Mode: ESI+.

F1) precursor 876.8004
INTENSE (> 40 %): 603.5338 [C39H71O4+] 577.5182 [C37H69O4+] 184.0733
MODERATE (10–40 %): 579.5338 [C37H71O4+] 575.5041 [C37H67O4+] 265.2524 [C18H33O+] 185.0769 109.1012 [C8H13+] 95.0857 [C7H11+]
FAINT (≤ 10 %): 576.5073 247.2422 [C18H31+] 239.2368 [C16H31O+] 186.0775 135.1169 [C10H15+] 123.1170 [C9H15+] 121.1016 [C9H13+] 111.1170 [C8H15+] 97.1015 [C7H13+]
What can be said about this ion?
triacylglycerol; TG 52:2; C55H102O6; [M+NH4]+. Sum composition; the individual chains are not resolved. RT = 85.0 min

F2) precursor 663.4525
INTENSE (> 40 %): 495.2662 [C30H40O4P+ loss of C12H24]
MODERATE (10–40 %): 551.3282 [C34H48O4P+ loss of C8H16] 439.2032 [C26H32O4P+]
FAINT (≤ 10 %): 383.1410 [C22H24O4P+]
Which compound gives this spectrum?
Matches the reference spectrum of Tris(2,4-di-tert-butylphenyl)phosphate. Formula C42H63O4P, ion [M+H]+, structure CC(C)(C)c1ccc(OP(=O)(Oc2ccc(C(C)(C)C)cc2C(C)(C)C)Oc2ccc(C(C)(C)C)cc2C(C)(C)C)c(C(C)(C)C)c1. Class: Organic acids and derivatives / Organic phosphoric acids and derivatives. RT = 85.7 min

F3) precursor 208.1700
INTENSE (> 40 %): 208.1695 [C13H22NO+ (precursor)]
FAINT (≤ 10 %): 190.1592 [C13H20N+ loss of H2O] 166.1229 [C10H16NO+ loss of C3H6] 148.1125 [C10H14N+ loss of C3H8O]
Which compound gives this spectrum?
Likely formula C13H21NO ([M+H]+, ion C13H22NO+). Confidence 0.94. RT = 87.1 min.
Structure candidates for C13H21NO [M+H]+, most likely first: 1-(4-methylphenyl)-2-(propan-2-ylamino)propan-1-ol, Cc1ccc(C(O)C(C)NC(C)C)cc1: 0.13; other: 0.87

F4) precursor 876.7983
INTENSE (> 40 %): 603.5332 [C39H71O4+] 577.5181 [C37H69O4+] 184.0731
MODERATE (10–40 %): 575.5051 [C37H67O4+] 265.2528 [C18H33O+] 185.0772 95.0857 [C7H11+]
FAINT (≤ 10 %): 579.5302 [C37H71O4+] 239.2357 [C16H31O+] 186.0775 135.1164 [C10H15+] 123.1172 [C9H15+] 121.1009 [C9H13+] 109.1012 [C8H13+] 97.1012 [C7H13+]
Identity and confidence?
triacylglycerol; TG 52:2; C55H102O6; [M+NH4]+. Sum composition; the individual chains are not resolved. RT = 87.5 min

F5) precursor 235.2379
INTENSE (> 40 %): 118.1229 [C6H16NO+ loss of C6H15NO]
FAINT (≤ 10 %): 132.1385 [C7H18NO+ loss of C5H13NO]
Identity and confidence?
The ion is C12H31N2O2+. Confidence 0.97. RT = 88.0 min

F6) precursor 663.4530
INTENSE (> 40 %): 495.2663 [C30H40O4P+ loss of C12H24]
MODERATE (10–40 %): 551.3281 [C34H48O4P+ loss of C8H16] 439.2034 [C26H32O4P+]
FAINT (≤ 10 %): 383.1412 [C22H24O4P+]
What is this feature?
C42H63O4P, seen as [M+H]+. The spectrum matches Tris(2,4-di-tert-butylphenyl)phosphate, c1cc(C(C)(C)C)cc(C(C)(C)C)c1OP(=O)(Oc1ccc(C(C)(C)C)cc1C(C)(C)C)Oc1ccc(C(C)(C)C)cc1C(C)(C)C (MSI level 2). RT = 88.8 min

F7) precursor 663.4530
INTENSE (> 40 %): 495.2664 [C30H40O4P+ loss of C12H24]
MODERATE (10–40 %): 551.3283 [C34H48O4P+ loss of C8H16] 439.2034 [C26H32O4P+]
FAINT (≤ 10 %): 383.1413 [C22H24O4P+]
Annotation?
Neutral formula C42H63O4P ([M+H]+); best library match Tris(2,4-di-tert-butylphenyl)phosphate, SMILES CC(C)(C)c1ccc(OP(=O)(Oc2ccc(C(C)(C)C)cc2C(C)(C)C)Oc2ccc(C(C)(C)C)cc2C(C)(C)C)c(C(C)(C)C)c1. Isomers are not excluded. (Organic acids and derivatives > Organic phosphoric acids and derivatives). RT = 89.8 min

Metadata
Sample origin: Mus musculus; MERS coronavirus
MS platform: LTQ Orbitrap Velos
Study design: Lipidomics of lungs from hDPP4 transgenic mice infected with mouse-adapted icMERS-CoV at two doses, compared with mock-infected controls, sampled on days 2, 4 and 7. The study is part of a multi-omics compendium of host responses to viral infection.
Preparation in this study: MPLEx chloroform/methanol extraction of lung homogenate; lipid (organic) phase analysed by LC-MS/MS on an LTQ Orbitrap Velos, positive mode, HSS T3 column.
Strain: C57BL/6J-hDPP4
Dose: 5x10^4 pfu
Time: day 2
Treatment: icMERS-CoV MA1 infection, 5x10^4 pfu
Method: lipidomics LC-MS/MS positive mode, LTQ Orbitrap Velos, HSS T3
Material: lung
Study: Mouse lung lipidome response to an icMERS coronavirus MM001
